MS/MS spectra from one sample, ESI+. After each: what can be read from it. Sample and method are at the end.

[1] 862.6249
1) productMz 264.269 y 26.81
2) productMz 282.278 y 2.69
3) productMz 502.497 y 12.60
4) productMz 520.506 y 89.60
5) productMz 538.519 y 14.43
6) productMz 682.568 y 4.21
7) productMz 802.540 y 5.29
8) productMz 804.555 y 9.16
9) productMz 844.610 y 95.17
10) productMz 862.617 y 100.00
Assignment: Formula C46H87NO13 ([M+H]+), rings plus double bonds: 4. No structure assigned. tR 6.0 min.
Peak formulas, by exact mass: 862.617: precursor; 844.610: C46H86NO12+ loss of H2O; 804.555: C42H78NO13+ loss of C4H10; 682.568: C40H76NO7+; 538.519: C34H68NO3+; 520.506: C34H66NO2+; 502.497: C34H64NO+; 264.269: C18H34N+

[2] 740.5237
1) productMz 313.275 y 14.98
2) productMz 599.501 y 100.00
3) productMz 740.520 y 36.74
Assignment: Lipid: PE 36:4 (C41H74NO8P, [M+H]+). tR 6.4 min.
Peak formulas, by exact mass: 740.520: precursor; 599.501: C39H67O4+; 313.275: C19H37O3+

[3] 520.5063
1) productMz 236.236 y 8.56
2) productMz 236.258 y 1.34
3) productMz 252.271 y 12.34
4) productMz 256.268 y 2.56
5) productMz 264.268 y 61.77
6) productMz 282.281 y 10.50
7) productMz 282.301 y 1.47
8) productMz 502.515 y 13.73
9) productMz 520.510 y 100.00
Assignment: The ion is C34H66NO2+. Class: Sphingolipids. Confidence 1.00. tR 6.9 min.
Peak formulas, by exact mass: 520.510: precursor; 282.281: C18H36NO+; 264.268: C18H34N+; 252.271: C17H34N+; 236.236: C16H30N+

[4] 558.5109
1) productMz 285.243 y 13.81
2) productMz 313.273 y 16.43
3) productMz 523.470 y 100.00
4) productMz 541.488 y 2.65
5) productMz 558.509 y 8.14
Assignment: Tentative composition C33H68NO5+. tR 7.5 min.
Peak formulas, by exact mass: 558.509: precursor; 523.470: C33H63O4+ loss of H2O + NH3; 313.273: C19H37O3+; 285.243: C17H33O3+

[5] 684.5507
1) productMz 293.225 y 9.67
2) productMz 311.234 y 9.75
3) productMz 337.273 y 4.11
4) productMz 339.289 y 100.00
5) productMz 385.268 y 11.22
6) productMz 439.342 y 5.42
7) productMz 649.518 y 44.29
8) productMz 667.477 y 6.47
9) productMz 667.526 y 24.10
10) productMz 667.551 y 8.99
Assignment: Ion C43H74NO5+, likely [M+NH4]+ of C43H70O5; structure open. Class: Glycerolipids. Confidence 0.95. tR 7.6 min.
Peak formulas, by exact mass: 667.526: C43H71O5+ loss of NH3; 649.518: C43H69O4+ loss of H2O + NH3; 439.342: C26H47O5+; 339.289: C21H39O3+; 337.273: C21H37O3+; 293.225: C22H29+

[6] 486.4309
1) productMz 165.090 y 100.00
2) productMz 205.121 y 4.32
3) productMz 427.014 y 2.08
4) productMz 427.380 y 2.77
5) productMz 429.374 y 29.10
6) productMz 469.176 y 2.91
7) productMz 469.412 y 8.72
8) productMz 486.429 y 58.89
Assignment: The ion is C32H56NO2+. Confidence 1.00. tR 7.7 min.
Peak formulas, by exact mass: 486.429: precursor; 429.374: C29H49O2+ loss of C3H7N; 205.121: C13H17O2+; 165.090: C10H13O2+

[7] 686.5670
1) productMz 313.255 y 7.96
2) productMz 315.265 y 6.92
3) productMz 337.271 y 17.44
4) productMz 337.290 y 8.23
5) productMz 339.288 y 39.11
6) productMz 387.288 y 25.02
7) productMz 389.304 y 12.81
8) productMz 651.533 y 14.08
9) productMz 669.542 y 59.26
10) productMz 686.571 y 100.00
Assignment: [M+NH4]+ of DG 40:6, C43H72O5 (rule-based lipid annotation). Sum composition; the individual chains are not resolved. tR 7.7 min.
Peak formulas, by exact mass: 686.571: precursor; 669.542: C43H73O5+ loss of NH3; 651.533: C43H71O4+ loss of H2O + NH3; 389.304: C25H41O3+; 387.288: C25H39O3+; 339.288: C21H39O3+; 337.290: C25H37+; 313.255: C22H33O+

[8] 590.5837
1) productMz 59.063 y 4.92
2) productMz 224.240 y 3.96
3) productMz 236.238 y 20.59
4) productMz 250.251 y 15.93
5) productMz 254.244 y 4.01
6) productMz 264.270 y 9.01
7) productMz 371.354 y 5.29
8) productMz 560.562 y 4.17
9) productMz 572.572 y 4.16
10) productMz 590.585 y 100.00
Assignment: Fragments are those of a ceramide. Mass fits Cer 39:1;O2, C39H77NO3, as [M+H-H2O]+. tR 8.3 min.
Peak formulas, by exact mass: 590.585: precursor; 264.270: C18H34N+; 236.238: C16H30N+

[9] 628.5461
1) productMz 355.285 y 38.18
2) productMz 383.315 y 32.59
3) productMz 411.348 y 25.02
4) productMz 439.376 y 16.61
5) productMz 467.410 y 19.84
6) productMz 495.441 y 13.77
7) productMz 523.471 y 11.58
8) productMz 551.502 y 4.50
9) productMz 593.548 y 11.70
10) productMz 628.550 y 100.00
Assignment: Tentative composition C37H74NO6+. tR 8.4 min.
Peak formulas, by exact mass: 628.550: precursor; 551.502: C35H67O4+ loss of C2H7NO2; 523.471: C33H63O4+; 495.441: C31H59O4+; 467.410: C29H55O4+; 439.376: C27H51O4+; 411.348: C25H47O4+; 383.315: C23H43O4+; 355.285: C21H39O4+

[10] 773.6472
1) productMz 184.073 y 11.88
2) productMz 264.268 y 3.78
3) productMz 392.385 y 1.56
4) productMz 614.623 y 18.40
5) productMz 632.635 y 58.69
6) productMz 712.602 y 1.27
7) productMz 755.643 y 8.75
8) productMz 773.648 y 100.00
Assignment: The ion is C44H90N2O6P+. Class: Organic phosphoric acids and derivatives. Confidence 1.00. tR 8.4 min.
Peak formulas, by exact mass: 773.648: precursor; 755.643: C44H88N2O5P+ loss of H2O; 632.635: C42H82NO2+; 614.623: C42H80NO+; 264.268: C18H34N+; 184.073: C5H15NO4P+

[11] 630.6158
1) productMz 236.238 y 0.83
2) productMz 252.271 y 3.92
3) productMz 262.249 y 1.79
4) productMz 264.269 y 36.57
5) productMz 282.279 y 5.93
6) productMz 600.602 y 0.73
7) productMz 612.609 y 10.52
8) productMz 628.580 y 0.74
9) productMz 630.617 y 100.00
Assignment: The ion is C42H80NO2+. Class: Sphingolipids. Confidence 1.00. tR 8.6 min.
Peak formulas, by exact mass: 630.617: precursor; 612.609: C42H78NO+ loss of H2O; 282.279: C18H36NO+; 264.269: C18H34N+; 252.271: C17H34N+

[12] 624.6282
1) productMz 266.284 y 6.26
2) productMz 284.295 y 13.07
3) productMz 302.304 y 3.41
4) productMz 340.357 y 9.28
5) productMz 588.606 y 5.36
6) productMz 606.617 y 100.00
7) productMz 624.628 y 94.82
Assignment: Lipid Cer 40:0;O2 (C40H81NO3, [M+H]+); chains and positions are not fixed. Confidence 1.00. tR 8.7 min.
Peak formulas, by exact mass: 606.617: C40H80NO2+ loss of H2O; 588.606: C40H78NO+ loss of 2 H2O; 340.357: C22H46NO+; 284.295: C18H38NO+; 266.284: C18H36N+

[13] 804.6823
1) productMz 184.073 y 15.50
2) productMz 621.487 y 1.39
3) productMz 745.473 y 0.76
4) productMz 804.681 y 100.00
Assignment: Ion C46H95NO7P+, likely [M+H]+ of C46H94NO7P; structure open. Class: Glycerophospholipids. Confidence 0.94. tR 8.8 min.
Peak formulas, by exact mass: 804.681: precursor; 621.487: C34H70O7P+; 184.073: C5H15NO4P+

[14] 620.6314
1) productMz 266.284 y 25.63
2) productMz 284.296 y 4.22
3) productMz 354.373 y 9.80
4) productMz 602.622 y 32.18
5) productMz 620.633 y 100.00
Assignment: The ion is C41H82NO2+. Class: Sphingolipids. Confidence 1.00. tR 8.9 min.
Peak formulas, by exact mass: 620.633: precursor; 602.622: C41H80NO+ loss of H2O; 354.373: C23H48NO+; 284.296: C18H38NO+; 266.284: C18H36N+

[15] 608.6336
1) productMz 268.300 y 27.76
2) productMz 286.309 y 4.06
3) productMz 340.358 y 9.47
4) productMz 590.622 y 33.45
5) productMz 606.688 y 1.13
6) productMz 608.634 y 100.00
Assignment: Ion C40H82NO2+, likely [M+H]+ of C40H81NO2; structure open. Class: Fatty Acyls. Confidence 1.00. tR 9.0 min.
Candidates for C40H81NO2 [M+H]+, with the chance of each: 0.30 N-[(2S,3R)-3-hydroxyoctadecan-2-yl]docosanamide, CCCCCCCCCCCCCCCCCCCCCC(=O)NC(C)C(O)CCCCCCCCCCCCCCC; 0.05 CCCCCCCCCCCCCCCCCCCCCC(=O)NC(CO)CCCCCCCCCCCCCCCC (in silico); 0.65 none of these
Peak formulas, by exact mass: 608.634: precursor; 590.622: C40H80NO+ loss of H2O; 340.358: C22H46NO+; 286.309: C18H40NO+; 268.300: C18H38N+

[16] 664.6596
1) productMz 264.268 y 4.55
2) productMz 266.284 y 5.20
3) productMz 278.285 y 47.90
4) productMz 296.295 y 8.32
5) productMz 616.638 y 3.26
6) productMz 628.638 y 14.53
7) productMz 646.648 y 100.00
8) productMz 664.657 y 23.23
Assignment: The ion is C43H86NO3+. Class: Sphingolipids. Confidence 1.00. tR 9.1 min.
Peak formulas, by exact mass: 664.657: precursor; 646.648: C43H84NO2+ loss of H2O; 628.638: C43H82NO+ loss of 2 H2O; 296.295: C19H38NO+; 278.285: C19H36N+; 266.284: C18H36N+; 264.268: C18H34N+

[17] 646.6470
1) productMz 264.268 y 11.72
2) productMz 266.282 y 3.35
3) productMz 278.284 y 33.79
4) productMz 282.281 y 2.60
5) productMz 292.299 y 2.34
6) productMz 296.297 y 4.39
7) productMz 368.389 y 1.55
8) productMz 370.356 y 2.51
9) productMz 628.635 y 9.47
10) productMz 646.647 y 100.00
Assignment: The ion is C43H84NO2+. Class: Sphingolipids. Confidence 0.99. tR 9.1 min.
Peak formulas, by exact mass: 646.647: precursor; 628.635: C43H82NO+ loss of H2O; 368.389: C24H50NO+; 296.297: C19H38NO+; 292.299: C20H38N+; 282.281: C18H36NO+; 278.284: C19H36N+; 264.268: C18H34N+

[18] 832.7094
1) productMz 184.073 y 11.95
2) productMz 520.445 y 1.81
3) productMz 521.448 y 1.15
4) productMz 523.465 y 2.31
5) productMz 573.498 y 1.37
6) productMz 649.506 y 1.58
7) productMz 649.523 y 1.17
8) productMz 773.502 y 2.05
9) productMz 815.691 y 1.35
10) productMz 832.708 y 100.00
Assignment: ether phosphatidylcholine; PC O-40:0; C48H98NO7P; [M+H]+. tR 9.2 min.
Peak formulas, by exact mass: 832.708: precursor; 815.691: C48H96O7P+ loss of NH3; 649.523: C36H74O7P+; 184.073: C5H15NO4P+

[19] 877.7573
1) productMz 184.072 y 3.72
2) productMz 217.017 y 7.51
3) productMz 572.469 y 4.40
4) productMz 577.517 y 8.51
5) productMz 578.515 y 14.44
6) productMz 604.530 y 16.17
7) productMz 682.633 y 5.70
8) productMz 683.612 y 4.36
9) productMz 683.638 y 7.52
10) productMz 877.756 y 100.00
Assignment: The ion is C53H101N2O7+. This ion alone may not settle the call. Confidence 0.92. tR 9.3 min.
Peak formulas, by exact mass: 877.756: precursor; 683.638: C46H83O3+; 682.633: C42H84NO5+; 604.530: C38H70NO4+; 578.515: C36H68NO4+

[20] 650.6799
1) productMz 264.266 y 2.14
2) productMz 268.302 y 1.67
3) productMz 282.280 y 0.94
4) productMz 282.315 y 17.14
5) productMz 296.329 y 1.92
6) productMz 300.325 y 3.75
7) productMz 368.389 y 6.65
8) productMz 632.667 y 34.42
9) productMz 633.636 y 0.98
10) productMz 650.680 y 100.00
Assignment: Ion C43H88NO2+, likely [M+H]+ of C43H87NO2; structure open. Class: Sphingolipids. Confidence 0.94. tR 9.5 min.
Candidates for C43H87NO2 [M+H]+, with the chance of each: 0.08 CCCCCCCCCCCCCCCCCCCCCCCC(=O)NC(CC)C(O)CCCCCCCCCCCCCCC (in silico); 0.07 CCCCCCCCCCCCCCCCCCCCCCCC(=O)NC(C)C(O)CCCCCCCCCCCCCCCC (in silico); 0.85 none of these
Peak formulas, by exact mass: 650.680: precursor; 632.667: C43H86NO+ loss of H2O; 368.389: C24H50NO+; 300.325: C19H42NO+; 282.315: C19H40N+; 268.302: C18H38N+

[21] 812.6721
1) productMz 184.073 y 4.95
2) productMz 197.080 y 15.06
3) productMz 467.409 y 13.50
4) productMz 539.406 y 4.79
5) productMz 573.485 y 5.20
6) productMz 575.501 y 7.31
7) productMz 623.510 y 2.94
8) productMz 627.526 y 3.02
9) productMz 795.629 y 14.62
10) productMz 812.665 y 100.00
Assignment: The ion is best explained as C51H90NO6+. tR 9.5 min.
Peak formulas, by exact mass: 623.510: C41H67O4+; 575.501: C37H67O4+; 573.485: C37H65O4+; 539.406: C35H55O4+; 467.409: C29H55O4+; 197.080: C10H13O4+

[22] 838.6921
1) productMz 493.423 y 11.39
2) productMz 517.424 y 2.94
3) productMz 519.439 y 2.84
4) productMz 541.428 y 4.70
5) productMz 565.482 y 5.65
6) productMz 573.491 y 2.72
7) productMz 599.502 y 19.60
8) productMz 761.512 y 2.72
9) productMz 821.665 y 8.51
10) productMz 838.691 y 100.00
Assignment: Lipid: TG 50:7 (C53H88O6, [M+NH4]+). tR 9.5 min.
Peak formulas, by exact mass: 838.691: precursor; 821.665: C53H89O6+ loss of NH3; 599.502: C39H67O4+; 573.491: C37H65O4+; 565.482: C35H65O5+; 541.428: C35H57O4+; 519.439: C33H59O4+; 517.424: C33H57O4+; 493.423: C31H57O4+

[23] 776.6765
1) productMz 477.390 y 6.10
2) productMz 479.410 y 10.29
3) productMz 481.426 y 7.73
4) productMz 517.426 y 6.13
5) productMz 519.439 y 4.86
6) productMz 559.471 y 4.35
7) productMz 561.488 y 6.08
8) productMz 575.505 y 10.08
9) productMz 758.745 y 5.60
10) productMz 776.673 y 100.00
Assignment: The ion is C48H90NO6+. Class: Glycerolipids. Confidence 0.99. tR 9.6 min.
Peak formulas, by exact mass: 776.673: precursor; 575.505: C37H67O4+; 561.488: C36H65O4+; 559.471: C36H63O4+; 519.439: C33H59O4+; 517.426: C33H57O4+; 481.426: C30H57O4+; 479.410: C30H55O4+

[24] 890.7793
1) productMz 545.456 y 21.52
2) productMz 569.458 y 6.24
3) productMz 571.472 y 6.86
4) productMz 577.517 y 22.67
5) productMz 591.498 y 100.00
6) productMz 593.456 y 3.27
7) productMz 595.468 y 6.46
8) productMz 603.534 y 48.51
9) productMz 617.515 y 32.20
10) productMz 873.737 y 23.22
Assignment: The ion is C55H104NO7+. Class: Glycerolipids. Confidence 0.99. tR 9.7 min.
Peak formulas, by exact mass: 617.515: C39H69O5+; 603.534: C39H71O4+; 591.498: C37H67O5+; 577.517: C37H69O4+; 545.456: C35H61O4+

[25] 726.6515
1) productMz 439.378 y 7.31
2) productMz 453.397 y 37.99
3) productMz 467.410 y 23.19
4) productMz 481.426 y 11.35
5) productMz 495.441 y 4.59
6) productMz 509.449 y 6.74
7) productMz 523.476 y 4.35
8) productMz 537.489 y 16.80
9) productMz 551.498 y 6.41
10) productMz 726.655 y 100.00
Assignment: Tentative composition C44H88NO6+. tR 9.7 min.
Peak formulas, by exact mass: 726.655: precursor; 537.489: C34H65O4+; 523.476: C33H63O4+; 495.441: C31H59O4+; 481.426: C30H57O4+; 467.410: C29H55O4+; 453.397: C28H53O4+; 439.378: C27H51O4+

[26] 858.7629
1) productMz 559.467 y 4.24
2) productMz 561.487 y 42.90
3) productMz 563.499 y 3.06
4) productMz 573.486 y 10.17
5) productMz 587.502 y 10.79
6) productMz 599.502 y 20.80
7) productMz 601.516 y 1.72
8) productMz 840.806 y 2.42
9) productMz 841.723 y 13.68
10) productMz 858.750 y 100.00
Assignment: Ion C54H100NO6+, likely [M+NH4]+ of C54H96O6; structure open. Class: Glycerolipids. Confidence 0.97. tR 10.1 min.
Peak formulas, by exact mass: 858.750: precursor; 841.723: C54H97O6+ loss of NH3; 601.516: C39H69O4+; 599.502: C39H67O4+; 587.502: C38H67O4+; 573.486: C37H65O4+; 561.487: C36H65O4+

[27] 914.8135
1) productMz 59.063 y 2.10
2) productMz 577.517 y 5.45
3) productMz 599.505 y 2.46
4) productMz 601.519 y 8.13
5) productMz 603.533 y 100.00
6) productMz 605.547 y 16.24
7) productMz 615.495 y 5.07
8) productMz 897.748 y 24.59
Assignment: Ion C58H108NO6+, likely [M+NH4]+ of C58H104O6; structure open. Class: Glycerolipids. Confidence 0.96. tR 10.1 min.
Peak formulas, by exact mass: 615.495: C39H67O5+; 605.547: C39H73O4+; 603.533: C39H71O4+; 601.519: C39H69O4+; 577.517: C37H69O4+

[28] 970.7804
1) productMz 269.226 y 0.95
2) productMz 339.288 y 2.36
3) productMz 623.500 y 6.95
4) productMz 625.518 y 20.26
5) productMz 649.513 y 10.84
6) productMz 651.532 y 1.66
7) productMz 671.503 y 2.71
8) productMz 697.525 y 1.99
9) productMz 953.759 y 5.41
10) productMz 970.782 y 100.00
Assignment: The ion is C63H104NO6+. Class: Glycerolipids. Confidence 0.99. tR 10.2 min.
Peak formulas, by exact mass: 970.782: precursor; 953.759: C63H101O6+ loss of NH3; 697.525: C47H69O4+; 671.503: C45H67O4+; 651.532: C43H71O4+; 625.518: C41H69O4+; 623.500: C41H67O4+; 339.288: C21H39O3+; 269.226: C20H29+

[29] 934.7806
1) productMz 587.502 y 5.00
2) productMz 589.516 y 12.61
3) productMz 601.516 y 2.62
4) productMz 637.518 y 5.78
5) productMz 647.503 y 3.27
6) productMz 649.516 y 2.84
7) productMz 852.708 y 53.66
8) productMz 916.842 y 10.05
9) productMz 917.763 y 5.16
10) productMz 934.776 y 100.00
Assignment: Precursor ion composition C60H104NO6+; no structure assigned. tR 10.2 min.
Peak formulas, by exact mass: 917.763: C60H101O6+ loss of NH3; 852.708: C54H94NO6+ loss of C6H10; 649.516: C43H69O4+; 647.503: C43H67O4+; 637.518: C42H69O4+; 601.516: C39H69O4+; 589.516: C38H69O4+; 587.502: C38H67O4+

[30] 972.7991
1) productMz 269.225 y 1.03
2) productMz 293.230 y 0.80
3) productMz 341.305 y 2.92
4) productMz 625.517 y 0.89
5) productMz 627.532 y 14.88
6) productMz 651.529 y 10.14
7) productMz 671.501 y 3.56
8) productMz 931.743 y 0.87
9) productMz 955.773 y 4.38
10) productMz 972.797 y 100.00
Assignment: The ion is C63H106NO6+. Class: Glycerolipids. Confidence 1.00. tR 10.4 min.
Peak formulas, by exact mass: 972.797: precursor; 955.773: C63H103O6+ loss of NH3; 671.501: C45H67O4+; 627.532: C41H71O4+; 625.517: C41H69O4+; 341.305: C21H41O3+; 269.225: C20H29+

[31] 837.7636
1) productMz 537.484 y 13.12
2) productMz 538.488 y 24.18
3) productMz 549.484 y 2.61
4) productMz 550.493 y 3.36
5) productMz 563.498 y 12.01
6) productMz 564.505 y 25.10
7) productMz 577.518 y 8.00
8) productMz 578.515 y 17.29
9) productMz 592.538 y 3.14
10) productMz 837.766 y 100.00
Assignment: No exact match. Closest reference: TG 47:1 ([M+NH4]+ 808.7389), shifted by +29.0265 (+CH3N). Ion C51H101N2O6+, neutral C51H97NO6. The link is tentative. tR 10.4 min.
Peak formulas, by exact mass: 837.766: precursor; 563.498: C31H67N2O6+; 549.484: C30H65N2O6+; 537.484: C34H65O4+

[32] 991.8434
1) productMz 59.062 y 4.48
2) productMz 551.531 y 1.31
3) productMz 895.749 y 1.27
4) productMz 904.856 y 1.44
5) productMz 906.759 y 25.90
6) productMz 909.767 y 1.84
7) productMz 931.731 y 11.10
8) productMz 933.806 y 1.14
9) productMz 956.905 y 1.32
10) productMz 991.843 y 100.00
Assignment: The ion is C63H111N2O6+. This ion alone may not settle the call. Confidence 0.96. tR 10.5 min.
Peak formulas, by exact mass: 991.843: precursor; 933.806: C60H105N2O5+ loss of C3H6O; 906.759: C58H100NO6+ loss of C5H11N; 904.856: C61H110NO3+ loss of C2HNO3; 551.531: C38H67N2+

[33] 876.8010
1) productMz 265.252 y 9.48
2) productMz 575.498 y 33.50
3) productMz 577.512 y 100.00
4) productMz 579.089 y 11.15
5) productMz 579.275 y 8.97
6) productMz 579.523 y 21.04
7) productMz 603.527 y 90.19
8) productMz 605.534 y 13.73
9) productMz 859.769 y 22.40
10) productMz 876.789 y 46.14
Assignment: The ion is C55H106NO6+. Class: Glycerolipids. Confidence 0.99. tR 10.7 min.
Peak formulas, by exact mass: 265.252: C18H33O+

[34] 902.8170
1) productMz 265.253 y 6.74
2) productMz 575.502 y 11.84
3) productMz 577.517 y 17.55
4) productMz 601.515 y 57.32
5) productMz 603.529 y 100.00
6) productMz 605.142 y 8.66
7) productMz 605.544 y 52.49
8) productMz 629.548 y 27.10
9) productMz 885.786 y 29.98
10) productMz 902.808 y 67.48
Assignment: The ion is best explained as C57H108NO6+. tR 10.7 min.
Peak formulas, by exact mass: 885.786: C57H105O6+ loss of NH3; 629.548: C41H73O4+; 577.517: C37H69O4+; 575.502: C37H67O4+; 265.253: C18H33O+

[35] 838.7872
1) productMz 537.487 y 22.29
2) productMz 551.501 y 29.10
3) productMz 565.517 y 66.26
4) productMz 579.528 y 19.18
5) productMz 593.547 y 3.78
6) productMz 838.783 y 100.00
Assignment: The ion is C52H104NO6+. Class: Glycerolipids. Confidence 1.00. tR 10.7 min.
Peak formulas, by exact mass: 838.783: precursor; 593.547: C38H73O4+; 565.517: C36H69O4+; 551.501: C35H67O4+; 537.487: C34H65O4+

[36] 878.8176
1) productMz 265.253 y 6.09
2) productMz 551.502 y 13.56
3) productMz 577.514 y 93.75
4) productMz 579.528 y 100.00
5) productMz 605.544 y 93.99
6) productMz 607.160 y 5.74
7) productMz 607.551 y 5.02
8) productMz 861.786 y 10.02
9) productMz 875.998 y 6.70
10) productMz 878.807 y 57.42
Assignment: The ion is C55H108NO6+. Class: Glycerolipids. Confidence 1.00. tR 10.8 min.
Peak formulas, by exact mass: 861.786: C55H105O6+ loss of NH3; 551.502: C35H67O4+; 265.253: C18H33O+

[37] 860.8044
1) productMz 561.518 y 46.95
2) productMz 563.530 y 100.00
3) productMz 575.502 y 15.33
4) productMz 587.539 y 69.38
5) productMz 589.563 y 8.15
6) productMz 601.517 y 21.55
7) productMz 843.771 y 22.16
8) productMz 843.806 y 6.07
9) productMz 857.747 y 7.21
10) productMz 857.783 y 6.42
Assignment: The ion is C55H106NO5+. Class: Glycerolipids. Confidence 0.99. tR 10.9 min.
Peak formulas, by exact mass: 587.539: C39H71O3+; 575.502: C37H67O4+

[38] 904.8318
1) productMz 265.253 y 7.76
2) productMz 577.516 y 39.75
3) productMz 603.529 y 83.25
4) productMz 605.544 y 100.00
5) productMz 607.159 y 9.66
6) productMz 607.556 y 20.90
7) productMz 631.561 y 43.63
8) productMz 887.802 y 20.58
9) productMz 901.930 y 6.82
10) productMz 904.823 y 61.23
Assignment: Precursor ion composition C57H110NO6+; no structure assigned. tR 10.9 min.
Peak formulas, by exact mass: 887.802: C57H107O6+ loss of NH3; 577.516: C37H69O4+; 265.253: C18H33O+

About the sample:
Source: Homo sapiens
Study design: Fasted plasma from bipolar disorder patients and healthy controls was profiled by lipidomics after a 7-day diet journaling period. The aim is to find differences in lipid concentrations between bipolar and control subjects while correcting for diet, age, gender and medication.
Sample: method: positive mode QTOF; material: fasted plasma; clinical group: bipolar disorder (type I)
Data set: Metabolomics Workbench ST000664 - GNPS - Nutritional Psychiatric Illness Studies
